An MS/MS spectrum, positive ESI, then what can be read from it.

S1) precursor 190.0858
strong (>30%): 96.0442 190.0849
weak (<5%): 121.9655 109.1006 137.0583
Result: Composition C11H12NO2+; not identified further. Confidence 0.99. Retention time: 2.8 min.
Annotated peaks: 96.0442 C5H6NO+ (loss of C6H6O); 190.0849 C11H12NO2+ (precursor)

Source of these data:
Sample origin: Homo sapiens
Instrument: Q Exactive
Clinical group: no disease reported
Extract: methanol-water (1:1)
Method: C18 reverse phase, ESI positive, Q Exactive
Material: tooth powder
Data set: phase2 1000 teeth
Keywords: Teeth, Stains
